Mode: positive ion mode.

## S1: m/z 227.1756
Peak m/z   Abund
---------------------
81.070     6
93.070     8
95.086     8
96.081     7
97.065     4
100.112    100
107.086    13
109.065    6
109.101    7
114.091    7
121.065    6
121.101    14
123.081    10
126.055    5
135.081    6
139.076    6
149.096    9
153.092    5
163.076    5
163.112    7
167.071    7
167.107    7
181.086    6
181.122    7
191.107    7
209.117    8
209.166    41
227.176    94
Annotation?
Composition C12H23N2O2+; not identified further. tR 14.0 min.
Fragment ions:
  81.070 C6H9+ (loss of C6H14N2O2)
  93.070 C7H9+ (loss of C5H14N2O2)
  95.086 C7H11+ (loss of C5H12N2O2)
  96.081 C6H10N+ (loss of C6H13NO2)
  97.065 C6H9O+ (loss of C6H14N2O)
  100.112 C6H14N+ (loss of C6H9NO2)
  107.086 C8H11+ (loss of C4H12N2O2)
  109.065 C7H9O+ (loss of C5H14N2O)
  109.101 C8H13+ (loss of C4H10N2O2)
  114.091 C6H12NO+ (loss of C6H11NO)
  121.065 C8H9O+ (loss of C4H14N2O)
  121.101 C9H13+ (loss of C3H10N2O2)
  123.081 C8H11O+ (loss of C4H12N2O)
  126.055 C6H8NO2+ (loss of C6H15N)
  135.081 C9H11O+ (loss of C3H12N2O)
  139.076 C8H11O2+ (loss of C4H12N2)
  149.096 C10H13O+ (loss of C2H10N2O)
  153.092 C9H13O2+ (loss of C3H10N2)
  163.112 C11H15O+ (loss of CH8N2O)
  167.107 C10H15O2+ (loss of C2H8N2)
  181.122 C11H17O2+ (loss of CH6N2)
  209.166 C12H21N2O+ (loss of H2O)
  227.176 C12H23N2O2+ precursor

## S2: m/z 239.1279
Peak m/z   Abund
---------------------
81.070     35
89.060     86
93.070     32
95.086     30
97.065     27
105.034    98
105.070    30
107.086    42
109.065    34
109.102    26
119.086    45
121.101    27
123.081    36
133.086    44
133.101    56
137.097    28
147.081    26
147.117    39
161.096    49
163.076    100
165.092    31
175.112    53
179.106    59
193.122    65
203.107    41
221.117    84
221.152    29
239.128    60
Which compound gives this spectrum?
Likely formula C13H18O4 ([M+H]+, ion C13H19O4+). tR 14.0 min.
Fragment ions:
  81.070 C6H9+ (loss of C7H10O4)
  89.060 C4H9O2+ (loss of C9H10O2)
  93.070 C7H9+ (loss of C6H10O4)
  95.086 C7H11+ (loss of C6H8O4)
  97.065 C6H9O+ (loss of C7H10O3)
  105.034 C7H5O+ (loss of C6H14O3)
  105.070 C8H9+ (loss of C5H10O4)
  107.086 C8H11+ (loss of C5H8O4)
  109.065 C7H9O+ (loss of C6H10O3)
  109.102 C8H13+ (loss of C5H6O4)
  119.086 C9H11+ (loss of C4H8O4)
  121.101 C9H13+ (loss of C4H6O4)
  123.081 C8H11O+ (loss of C5H8O3)
  133.086 C6H13O3+ (loss of C7H6O)
  133.101 C10H13+ (loss of C3H6O4)
  137.097 C9H13O+ (loss of C4H6O3)
  147.081 C10H11O+ (loss of C3H8O3)
  147.117 C11H15+ (loss of C2H4O4)
  161.096 C11H13O+ (loss of C2H6O3)
  163.076 C10H11O2+ (loss of C3H8O2)
  165.092 C10H13O2+ (loss of C3H6O2)
  175.112 C12H15O+ (loss of CH2O2 + H2O)
  179.106 C11H15O2+ (loss of C2H4O2)
  193.122 C12H17O2+ (loss of CH2O2)
  203.107 C13H15O2+ (loss of 2 H2O)
  221.117 C13H17O3+ (loss of H2O)
  239.128 C13H19O4+ precursor

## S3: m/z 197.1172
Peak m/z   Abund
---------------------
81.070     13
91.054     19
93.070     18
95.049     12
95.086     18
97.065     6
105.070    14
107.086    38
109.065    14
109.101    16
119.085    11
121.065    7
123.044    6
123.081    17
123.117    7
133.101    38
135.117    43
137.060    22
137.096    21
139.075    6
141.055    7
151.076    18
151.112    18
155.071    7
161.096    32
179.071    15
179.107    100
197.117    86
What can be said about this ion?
Formula C11H16O3, ion [M+H]+. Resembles Loliolide (CC1(C)CC(O)CC2(C)OC(=O)C=C12) but not peak for peak; possibly an isomer. tR 13.9 min.
Fragment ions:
  81.070 C6H9+ (loss of C5H8O3)
  91.054 C7H7+ (loss of C4H10O3)
  93.070 C7H9+ (loss of C4H8O3)
  95.049 C6H7O+ (loss of C5H10O2)
  95.086 C7H11+ (loss of C4H6O3)
  105.070 C8H9+ (loss of C3H8O3)
  107.086 C8H11+ (loss of C3H6O3)
  109.065 C7H9O+ (loss of C4H8O2)
  109.101 C8H13+ (loss of C3H4O3)
  119.085 C9H11+ (loss of C2H6O3)
  121.065 C8H9O+ (loss of C3H8O2)
  123.044 C7H7O2+ (loss of C4H10O)
  123.081 C8H11O+ (loss of C3H6O2)
  123.117 C9H15+ (loss of C2H2O3)
  133.101 C10H13+ (loss of CH2O2 + H2O)
  135.117 C10H15+ (loss of CH2O3)
  137.060 C8H9O2+ (loss of C3H8O)
  137.096 C9H13O+ (loss of C2H4O2)
  151.076 C9H11O2+ (loss of C2H6O)
  151.112 C10H15O+ (loss of CH2O2)
  161.096 C11H13O+ (loss of 2 H2O)
  179.107 C11H15O2+ (loss of H2O)
  197.117 C11H17O3+ precursor

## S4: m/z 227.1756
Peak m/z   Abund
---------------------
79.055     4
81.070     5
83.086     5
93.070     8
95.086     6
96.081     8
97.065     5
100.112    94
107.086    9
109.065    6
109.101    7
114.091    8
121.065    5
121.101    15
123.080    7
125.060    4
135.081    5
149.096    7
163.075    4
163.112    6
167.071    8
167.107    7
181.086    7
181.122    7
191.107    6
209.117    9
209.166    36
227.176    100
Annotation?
Composition C12H23N2O2+; not identified further. tR 13.9 min.
Fragment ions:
  79.055 C6H7+ (loss of C6H16N2O2)
  81.070 C6H9+ (loss of C6H14N2O2)
  83.086 C6H11+ (loss of C6H12N2O2)
  93.070 C7H9+ (loss of C5H14N2O2)
  95.086 C7H11+ (loss of C5H12N2O2)
  96.081 C6H10N+ (loss of C6H13NO2)
  97.065 C6H9O+ (loss of C6H14N2O)
  100.112 C6H14N+ (loss of C6H9NO2)
  107.086 C8H11+ (loss of C4H12N2O2)
  109.065 C7H9O+ (loss of C5H14N2O)
  109.101 C8H13+ (loss of C4H10N2O2)
  114.091 C6H12NO+ (loss of C6H11NO)
  121.065 C8H9O+ (loss of C4H14N2O)
  121.101 C9H13+ (loss of C3H10N2O2)
  123.080 C8H11O+ (loss of C4H12N2O)
  125.060 C7H9O2+ (loss of C5H14N2)
  135.081 C9H11O+ (loss of C3H12N2O)
  149.096 C10H13O+ (loss of C2H10N2O)
  163.112 C11H15O+ (loss of CH8N2O)
  167.107 C10H15O2+ (loss of C2H8N2)
  181.122 C11H17O2+ (loss of CH6N2)
  209.166 C12H21N2O+ (loss of H2O)
  227.176 C12H23N2O2+ precursor

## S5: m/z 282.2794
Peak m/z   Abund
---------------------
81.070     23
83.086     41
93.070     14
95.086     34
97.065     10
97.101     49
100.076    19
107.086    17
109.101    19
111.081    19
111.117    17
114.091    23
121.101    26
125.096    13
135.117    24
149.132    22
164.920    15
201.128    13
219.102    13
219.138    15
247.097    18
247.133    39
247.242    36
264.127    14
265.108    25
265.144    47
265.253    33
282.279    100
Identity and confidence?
Composition C18H36NO+; not identified further. tR 14.1 min.
Fragment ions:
  81.070 C6H9+
  83.086 C6H11+ (loss of C12H25NO)
  93.070 C7H9+ (loss of C11H27NO)
  95.086 C7H11+ (loss of C11H25NO)
  97.065 C6H9O+ (loss of C12H27N)
  97.101 C7H13+ (loss of C11H23NO)
  100.076 C5H10NO+ (loss of C13H26)
  107.086 C8H11+ (loss of C10H25NO)
  109.101 C8H13+ (loss of C10H23NO)
  111.081 C7H11O+ (loss of C11H25N)
  111.117 C8H15+ (loss of C10H21NO)
  114.091 C6H12NO+ (loss of C12H24)
  121.101 C9H13+ (loss of C9H23NO)
  125.096 C8H13O+ (loss of C10H23N)
  135.117 C10H15+ (loss of C8H21NO)
  149.132 C11H17+ (loss of C7H19NO)
  247.242 C18H31+ (loss of H2O + NH3)
  265.253 C18H33O+ (loss of NH3)
  282.279 C18H36NO+ precursor

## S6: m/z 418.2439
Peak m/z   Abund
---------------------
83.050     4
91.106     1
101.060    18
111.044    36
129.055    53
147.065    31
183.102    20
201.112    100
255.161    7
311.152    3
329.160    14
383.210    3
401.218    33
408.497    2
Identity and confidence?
Formula C20H32O8, ion [M+NH4]+. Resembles (AA-BD)2 cylic (O=C1CCCCC(=O)OCCCCOC(=O)CCCCC(=O)OCCCCO1) but not peak for peak; possibly an isomer. tR 14.0 min.
Fragment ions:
  83.050 C5H7O+
  101.060 C5H9O2+
  111.044 C6H7O2+
  129.055 C6H9O3+
  147.065 C6H11O4+
  183.102 C10H15O3+
  201.112 C10H17O4+
  401.218 C20H33O8+ (loss of NH3)

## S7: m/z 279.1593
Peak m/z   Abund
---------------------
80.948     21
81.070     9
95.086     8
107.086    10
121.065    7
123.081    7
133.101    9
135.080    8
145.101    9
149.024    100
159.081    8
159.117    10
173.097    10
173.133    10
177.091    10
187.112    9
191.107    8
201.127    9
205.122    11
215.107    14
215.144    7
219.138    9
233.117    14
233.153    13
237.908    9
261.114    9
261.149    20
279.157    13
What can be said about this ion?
Composition C16H23O4+; not identified further. tR 14.0 min.
Fragment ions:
  81.070 C6H9+ (loss of C10H14O4)
  95.086 C7H11+ (loss of C9H12O4)
  107.086 C8H11+ (loss of C8H12O4)
  121.065 C8H9O+ (loss of C8H14O3)
  123.081 C8H11O+ (loss of C8H12O3)
  133.101 C10H13+ (loss of C6H10O4)
  135.080 C9H11O+ (loss of C7H12O3)
  145.101 C11H13+ (loss of C5H10O4)
  149.024 C8H5O3+ (loss of C8H18O)
  159.081 C11H11O+ (loss of C5H12O3)
  159.117 C12H15+ (loss of C4H8O4)
  173.097 C12H13O+ (loss of C4H10O3)
  173.133 C13H17+ (loss of C3H6O4)
  177.091 C11H13O2+ (loss of C5H10O2)
  187.112 C13H15O+ (loss of C3H8O3)
  191.107 C12H15O2+ (loss of C4H8O2)
  201.127 C14H17O+ (loss of C2H6O3)
  205.122 C13H17O2+ (loss of C3H6O2)
  215.107 C14H15O2+ (loss of C2H8O2)
  215.144 C15H19O+ (loss of CH2O2 + H2O)
  219.138 C14H19O2+ (loss of C2H4O2)
  233.117 C14H17O3+ (loss of C2H6O)
  261.149 C16H21O3+ (loss of H2O)
  279.157 C16H23O4+ precursor

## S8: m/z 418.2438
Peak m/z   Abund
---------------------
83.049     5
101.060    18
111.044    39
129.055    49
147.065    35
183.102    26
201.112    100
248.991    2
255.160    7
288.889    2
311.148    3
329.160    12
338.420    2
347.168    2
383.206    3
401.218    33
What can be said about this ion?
C20H32O8, [M+NH4]+: (AA-BD)2 cylic or an isomer (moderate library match). O=C1CCCCC(=O)OCCCCOC(=O)CCCCC(=O)OCCCCO1. tR 14.0 min.
Fragment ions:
  83.049 C5H7O+
  101.060 C5H9O2+
  111.044 C6H7O2+
  129.055 C6H9O3+
  147.065 C6H11O4+
  183.102 C10H15O3+
  201.112 C10H17O4+
  255.160 C14H23O4+ (loss of C6H13NO4)
  401.218 C20H33O8+ (loss of NH3)

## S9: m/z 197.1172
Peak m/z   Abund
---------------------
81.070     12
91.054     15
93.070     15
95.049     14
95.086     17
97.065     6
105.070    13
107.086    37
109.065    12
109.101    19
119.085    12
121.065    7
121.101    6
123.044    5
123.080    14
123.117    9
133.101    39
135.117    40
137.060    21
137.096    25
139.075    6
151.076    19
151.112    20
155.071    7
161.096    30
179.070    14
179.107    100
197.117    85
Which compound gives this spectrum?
[M+H]+ of C11H16O3. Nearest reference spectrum Loliolide, CC1(C)CC(O)CC2(C)OC(=O)C=C12; the fit is partial, so an isomer is as likely. tR 14.0 min.
Fragment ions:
  81.070 C6H9+ (loss of C5H8O3)
  91.054 C7H7+ (loss of C4H10O3)
  93.070 C7H9+ (loss of C4H8O3)
  95.049 C6H7O+ (loss of C5H10O2)
  95.086 C7H11+ (loss of C4H6O3)
  105.070 C8H9+ (loss of C3H8O3)
  107.086 C8H11+ (loss of C3H6O3)
  109.065 C7H9O+ (loss of C4H8O2)
  109.101 C8H13+ (loss of C3H4O3)
  119.085 C9H11+ (loss of C2H6O3)
  121.065 C8H9O+ (loss of C3H8O2)
  123.044 C7H7O2+ (loss of C4H10O)
  123.080 C8H11O+ (loss of C3H6O2)
  123.117 C9H15+ (loss of C2H2O3)
  133.101 C10H13+ (loss of CH2O2 + H2O)
  135.117 C10H15+ (loss of CH2O3)
  137.060 C8H9O2+ (loss of C3H8O)
  137.096 C9H13O+ (loss of C2H4O2)
  151.076 C9H11O2+ (loss of C2H6O)
  151.112 C10H15O+ (loss of CH2O2)
  161.096 C11H13O+ (loss of 2 H2O)
  179.107 C11H15O2+ (loss of H2O)
  197.117 C11H17O3+ precursor

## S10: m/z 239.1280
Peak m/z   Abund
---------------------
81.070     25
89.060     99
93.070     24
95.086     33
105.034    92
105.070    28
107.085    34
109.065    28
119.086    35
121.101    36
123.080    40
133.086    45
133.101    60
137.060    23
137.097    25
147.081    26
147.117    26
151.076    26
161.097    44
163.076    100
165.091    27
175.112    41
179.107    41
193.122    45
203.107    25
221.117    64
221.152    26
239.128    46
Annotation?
Likely formula C13H18O4 ([M+H]+, ion C13H19O4+). tR 13.8 min.
Fragment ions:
  81.070 C6H9+ (loss of C7H10O4)
  89.060 C4H9O2+ (loss of C9H10O2)
  93.070 C7H9+ (loss of C6H10O4)
  95.086 C7H11+ (loss of C6H8O4)
  105.034 C7H5O+ (loss of C6H14O3)
  105.070 C8H9+ (loss of C5H10O4)
  107.085 C8H11+ (loss of C5H8O4)
  109.065 C7H9O+ (loss of C6H10O3)
  119.086 C9H11+ (loss of C4H8O4)
  121.101 C9H13+ (loss of C4H6O4)
  123.080 C8H11O+ (loss of C5H8O3)
  133.086 C6H13O3+ (loss of C7H6O)
  133.101 C10H13+ (loss of C3H6O4)
  137.060 C8H9O2+ (loss of C5H10O2)
  137.097 C9H13O+ (loss of C4H6O3)
  147.081 C10H11O+ (loss of C3H8O3)
  147.117 C11H15+ (loss of C2H4O4)
  151.076 C9H11O2+ (loss of C4H8O2)
  161.097 C11H13O+ (loss of C2H6O3)
  163.076 C10H11O2+ (loss of C3H8O2)
  165.091 C10H13O2+ (loss of C3H6O2)
  175.112 C12H15O+ (loss of CH2O2 + H2O)
  179.107 C11H15O2+ (loss of C2H4O2)
  193.122 C12H17O2+ (loss of CH2O2)
  203.107 C13H15O2+ (loss of 2 H2O)
  221.117 C13H17O3+ (loss of H2O)
  239.128 C13H19O4+ precursor

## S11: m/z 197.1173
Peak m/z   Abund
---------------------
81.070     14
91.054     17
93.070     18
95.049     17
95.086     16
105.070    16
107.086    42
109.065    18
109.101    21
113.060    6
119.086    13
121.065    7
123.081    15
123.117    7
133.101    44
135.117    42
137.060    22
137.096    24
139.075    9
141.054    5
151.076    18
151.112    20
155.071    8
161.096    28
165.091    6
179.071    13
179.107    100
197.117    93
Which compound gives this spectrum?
Formula C11H16O3, ion [M+H]+. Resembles Loliolide (CC1(C)CC(O)CC2(C)OC(=O)C=C12) but not peak for peak; possibly an isomer. tR 14.1 min.
Fragment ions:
  81.070 C6H9+ (loss of C5H8O3)
  91.054 C7H7+ (loss of C4H10O3)
  93.070 C7H9+ (loss of C4H8O3)
  95.049 C6H7O+ (loss of C5H10O2)
  95.086 C7H11+ (loss of C4H6O3)
  105.070 C8H9+ (loss of C3H8O3)
  107.086 C8H11+ (loss of C3H6O3)
  109.065 C7H9O+ (loss of C4H8O2)
  109.101 C8H13+ (loss of C3H4O3)
  113.060 C6H9O2+ (loss of C5H8O)
  119.086 C9H11+ (loss of C2H6O3)
  121.065 C8H9O+ (loss of C3H8O2)
  123.081 C8H11O+ (loss of C3H6O2)
  123.117 C9H15+ (loss of C2H2O3)
  133.101 C10H13+ (loss of CH2O2 + H2O)
  135.117 C10H15+ (loss of CH2O3)
  137.060 C8H9O2+ (loss of C3H8O)
  137.096 C9H13O+ (loss of C2H4O2)
  151.076 C9H11O2+ (loss of C2H6O)
  151.112 C10H15O+ (loss of CH2O2)
  161.096 C11H13O+ (loss of 2 H2O)
  179.107 C11H15O2+ (loss of H2O)
  197.117 C11H17O3+ precursor

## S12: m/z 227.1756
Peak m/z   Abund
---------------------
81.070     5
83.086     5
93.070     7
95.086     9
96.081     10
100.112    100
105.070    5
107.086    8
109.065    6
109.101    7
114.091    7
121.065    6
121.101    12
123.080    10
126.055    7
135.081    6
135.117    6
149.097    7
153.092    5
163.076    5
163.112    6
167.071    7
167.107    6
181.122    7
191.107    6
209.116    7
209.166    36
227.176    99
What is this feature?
Best ion formula, uncertain: C12H23N2O2+. tR 13.8 min.
Fragment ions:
  81.070 C6H9+ (loss of C6H14N2O2)
  83.086 C6H11+ (loss of C6H12N2O2)
  93.070 C7H9+ (loss of C5H14N2O2)
  95.086 C7H11+ (loss of C5H12N2O2)
  96.081 C6H10N+ (loss of C6H13NO2)
  100.112 C6H14N+ (loss of C6H9NO2)
  105.070 C8H9+ (loss of C4H14N2O2)
  107.086 C8H11+ (loss of C4H12N2O2)
  109.065 C7H9O+ (loss of C5H14N2O)
  109.101 C8H13+ (loss of C4H10N2O2)
  114.091 C6H12NO+ (loss of C6H11NO)
  121.065 C8H9O+ (loss of C4H14N2O)
  121.101 C9H13+ (loss of C3H10N2O2)
  123.080 C8H11O+ (loss of C4H12N2O)
  126.055 C6H8NO2+ (loss of C6H15N)
  135.081 C9H11O+ (loss of C3H12N2O)
  135.117 C10H15+ (loss of C2H8N2O2)
  149.097 C10H13O+ (loss of C2H10N2O)
  153.092 C9H13O2+ (loss of C3H10N2)
  163.112 C11H15O+ (loss of CH8N2O)
  167.107 C10H15O2+ (loss of C2H8N2)
  181.122 C11H17O2+ (loss of CH6N2)
  209.166 C12H21N2O+ (loss of H2O)
  227.176 C12H23N2O2+ precursor

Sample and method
Source given for the study: environmental samples
Mass spectrometer: Q Exactive
Study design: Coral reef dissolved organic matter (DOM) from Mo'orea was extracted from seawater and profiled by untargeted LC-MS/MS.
Material: seawater DOM (PPL extract)
Method: Q Exactive LC-MS/MS, PPL extract
Setting: coral reef, Mo'orea
Title: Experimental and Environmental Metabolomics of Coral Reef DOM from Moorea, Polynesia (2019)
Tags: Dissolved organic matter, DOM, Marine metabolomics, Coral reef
